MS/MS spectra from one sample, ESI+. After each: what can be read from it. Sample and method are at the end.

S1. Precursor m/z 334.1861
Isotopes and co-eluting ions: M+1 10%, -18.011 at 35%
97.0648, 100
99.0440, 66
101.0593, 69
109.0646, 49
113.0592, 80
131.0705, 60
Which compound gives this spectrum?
The ion is C15H28NO7+. Eluted at 9.3 min. Collision energy 30.
Assigned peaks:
- m/z 97.0648 C6H9O+
- m/z 99.0440 C5H7O2+
- m/z 101.0593 C5H9O2+
- m/z 109.0646 C7H9O+
- m/z 113.0592 C6H9O2+
- m/z 131.0705 C6H11O3+

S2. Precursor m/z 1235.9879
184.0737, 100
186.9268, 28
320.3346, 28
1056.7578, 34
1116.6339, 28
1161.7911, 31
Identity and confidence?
No confident match or formula. Eluted at 9.4 min. Collision energy 30.

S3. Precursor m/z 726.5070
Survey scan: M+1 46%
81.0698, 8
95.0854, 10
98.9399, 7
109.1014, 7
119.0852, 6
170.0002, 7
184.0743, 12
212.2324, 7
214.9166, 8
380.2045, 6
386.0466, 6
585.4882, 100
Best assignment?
The ion is C40H73NO8P+. Eluted at 9.4 min. Collision energy 30.
Assigned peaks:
- m/z 81.0698 C6H9+
- m/z 95.0854 C7H11+
- m/z 109.1014 C8H13+
- m/z 119.0852 C9H11+
- m/z 170.0002 C6H5NO3P+
- m/z 585.4882 C38H65O4+

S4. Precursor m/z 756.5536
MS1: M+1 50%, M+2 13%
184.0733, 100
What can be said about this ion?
Likely formula C42H78NO8P ([M+H]+, ion C42H79NO8P+). Eluted at 9.4 min. Collision energy 30.
Assigned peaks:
- m/z 184.0733 C5H15NO4P+

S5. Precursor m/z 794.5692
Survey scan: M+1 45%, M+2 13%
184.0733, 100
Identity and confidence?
Likely formula C45H80NO8P ([M+H]+, ion C45H81NO8P+). Likely class: Glycerophospholipids. Eluted at 9.4 min. Collision energy 30.
Assigned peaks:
- m/z 184.0733 C5H15NO4P+

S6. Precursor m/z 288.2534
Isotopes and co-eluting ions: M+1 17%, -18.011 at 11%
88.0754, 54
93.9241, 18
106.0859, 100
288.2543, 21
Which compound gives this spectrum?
The ion is C16H34NO3+. Eluted at 9.3 min. Collision energy 30.
Assigned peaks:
- m/z 88.0754 C4H10NO+
- m/z 106.0859 C4H12NO2+
- m/z 288.2543 C16H34NO3+ (precursor)
Structure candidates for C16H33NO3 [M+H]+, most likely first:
- Lauryl diethanolamide, CCCCCCCCCCCC(=O)N(CCO)CCO (0.32)
- none of these (0.68)

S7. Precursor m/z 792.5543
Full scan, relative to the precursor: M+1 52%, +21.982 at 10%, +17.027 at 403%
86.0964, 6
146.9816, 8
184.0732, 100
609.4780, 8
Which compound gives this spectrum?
Ion formula probably C45H79NO8P+. Eluted at 9.4 min. Collision energy 30.
Assigned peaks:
- m/z 86.0964 C5H12N+
- m/z 184.0732 C5H15NO4P+

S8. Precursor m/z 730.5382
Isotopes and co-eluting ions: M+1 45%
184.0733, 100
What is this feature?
The ion is C40H77NO8P+. Eluted at 9.3 min. Collision energy 30.
Assigned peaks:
- m/z 184.0733 C5H15NO4P+

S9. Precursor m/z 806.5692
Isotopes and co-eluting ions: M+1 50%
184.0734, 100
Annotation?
[M+H]+ of PC 38:6, C46H80NO8P. Eluted at 9.4 min. Collision energy 30.
Assigned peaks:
- m/z 184.0734 C5H15NO4P+

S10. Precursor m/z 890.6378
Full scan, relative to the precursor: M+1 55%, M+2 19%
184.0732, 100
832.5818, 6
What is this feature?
Unknown. Eluted at 9.4 min. Collision energy 30.

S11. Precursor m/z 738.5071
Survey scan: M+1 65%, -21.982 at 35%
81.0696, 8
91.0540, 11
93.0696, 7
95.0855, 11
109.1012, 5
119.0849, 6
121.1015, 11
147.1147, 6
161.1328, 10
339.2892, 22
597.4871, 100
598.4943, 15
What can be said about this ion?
Lipid: PE 36:5 (C41H72NO8P, [M+H]+). Eluted at 9.4 min. Collision energy 30.
Assigned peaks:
- m/z 81.0696 C6H9+
- m/z 91.0540 C7H7+
- m/z 93.0696 C7H9+
- m/z 95.0855 C7H11+
- m/z 109.1012 C8H13+
- m/z 119.0849 C9H11+
- m/z 121.1015 C9H13+
- m/z 161.1328 C12H17+
- m/z 339.2892 C21H39O3+
- m/z 597.4871 C39H65O4+
- m/z 598.4943 C35H69NO4P+

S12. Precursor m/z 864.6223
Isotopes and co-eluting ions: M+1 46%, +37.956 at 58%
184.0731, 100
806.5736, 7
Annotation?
No annotation. Eluted at 9.3 min. Collision energy 30.

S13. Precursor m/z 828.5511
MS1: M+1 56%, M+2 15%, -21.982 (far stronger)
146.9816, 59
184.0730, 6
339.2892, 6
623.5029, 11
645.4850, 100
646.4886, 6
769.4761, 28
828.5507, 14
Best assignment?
Likely formula C46H80NO8P ([M+Na]+, ion C46H80NNaO8P+). Likely class: Glycerophospholipids. Eluted at 9.4 min. Collision energy 30.
Assigned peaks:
- m/z 146.9816 C2H5NaO4P+
- m/z 339.2892 C21H39O3+
- m/z 623.5029 C41H67O4+
- m/z 769.4761 C43H71NaO8P+ loss of C3H9N
- m/z 828.5507 C46H80NNaO8P+ (precursor)

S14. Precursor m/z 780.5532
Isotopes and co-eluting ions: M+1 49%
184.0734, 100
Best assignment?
Likely formula C44H78NO8P ([M+H]+, ion C44H79NO8P+). Eluted at 9.4 min. Collision energy 30.
Assigned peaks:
- m/z 184.0734 C5H15NO4P+

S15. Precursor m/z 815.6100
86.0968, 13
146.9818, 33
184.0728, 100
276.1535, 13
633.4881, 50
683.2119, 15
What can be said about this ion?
No confident match or formula. Eluted at 9.3 min. Collision energy 30.

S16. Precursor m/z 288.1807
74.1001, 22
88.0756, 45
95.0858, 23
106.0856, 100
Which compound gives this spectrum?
The ion is C14H26NO5+. Eluted at 9.4 min. Collision energy 30.
Assigned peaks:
- m/z 88.0756 C4H10NO+
- m/z 95.0858 C7H11+
- m/z 106.0856 C4H12NO2+
Structure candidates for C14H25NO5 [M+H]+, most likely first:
- O=C(CC1(C(=O)O)CCCCCC1)N(CCO)CCO (0.08)
- COCC(O)CNC(=O)CC1(CC(=O)O)CCCCC1 (0.04)
- CC(CO)(CO)NC(=O)CC1(CC(=O)O)CCCCC1 (0.03)
- none of these (0.85)

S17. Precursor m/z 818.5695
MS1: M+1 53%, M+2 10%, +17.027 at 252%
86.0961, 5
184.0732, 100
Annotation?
The ion is C47H81NO8P+. Eluted at 9.3 min. Collision energy 30.
Assigned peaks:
- m/z 86.0961 C5H12N+
- m/z 184.0732 C5H15NO4P+

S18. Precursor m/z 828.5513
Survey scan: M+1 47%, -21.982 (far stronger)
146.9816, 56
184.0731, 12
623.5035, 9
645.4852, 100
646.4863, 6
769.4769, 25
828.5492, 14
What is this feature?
Likely formula C46H80NO8P ([M+Na]+, ion C46H80NNaO8P+). Eluted at 9.3 min. Collision energy 30.
Assigned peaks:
- m/z 146.9816 C2H5NaO4P+
- m/z 623.5035 C41H67O4+
- m/z 769.4769 C43H71NaO8P+ loss of C3H9N
- m/z 828.5492 C46H80NNaO8P+ (precursor)

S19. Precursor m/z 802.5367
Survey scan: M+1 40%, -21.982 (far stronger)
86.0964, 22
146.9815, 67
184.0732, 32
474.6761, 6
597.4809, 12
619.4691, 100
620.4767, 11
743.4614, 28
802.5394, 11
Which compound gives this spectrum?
Likely formula C44H78NO8P ([M+Na]+, ion C44H78NNaO8P+). Eluted at 9.3 min. Collision energy 30.
Assigned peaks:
- m/z 86.0964 C5H12N+
- m/z 146.9815 C2H5NaO4P+
- m/z 620.4767 C35H68NNaO4P+
- m/z 743.4614 C41H69NaO8P+ loss of C3H9N
- m/z 802.5394 C44H78NNaO8P+ (precursor)

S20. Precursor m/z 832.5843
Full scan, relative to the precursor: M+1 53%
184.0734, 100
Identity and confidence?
Likely formula C48H82NO8P ([M+H]+, ion C48H83NO8P+). Eluted at 9.4 min. Collision energy 30.
Assigned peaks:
- m/z 184.0734 C5H15NO4P+

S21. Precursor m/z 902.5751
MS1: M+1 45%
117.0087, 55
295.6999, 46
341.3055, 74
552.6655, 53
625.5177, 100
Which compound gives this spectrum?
Level 3: PI 38:5 | C47H81O13P | [M+NH4]+. Sum composition; the individual chains are not resolved. Eluted at 9.4 min. Collision energy 30.
Assigned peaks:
- m/z 625.5177 C41H69O4+

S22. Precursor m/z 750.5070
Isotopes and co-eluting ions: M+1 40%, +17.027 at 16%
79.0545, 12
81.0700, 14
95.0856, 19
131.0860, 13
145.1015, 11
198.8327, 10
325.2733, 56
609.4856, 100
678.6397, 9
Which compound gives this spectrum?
phosphatidylethanolamine; PE 37:6; C42H72NO8P; [M+H]+. Sum composition; the individual chains are not resolved. Eluted at 9.3 min. Collision energy 30.
Assigned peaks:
- m/z 79.0545 C6H7+
- m/z 81.0700 C6H9+
- m/z 95.0856 C7H11+
- m/z 131.0860 C10H11+
- m/z 145.1015 C11H13+
- m/z 325.2733 C20H37O3+
- m/z 609.4856 C40H65O4+

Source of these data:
Instrument: Thermo Orbitrap ID-X Tribrid
Sample: method: positive mode lipidomics, C18; run type: pooled QC; chromatography: Reversed phase; Thermo Accucore Vanquish C18+ UHPLC (100 x 2.1mm, 1.5um); material: Worms
Study: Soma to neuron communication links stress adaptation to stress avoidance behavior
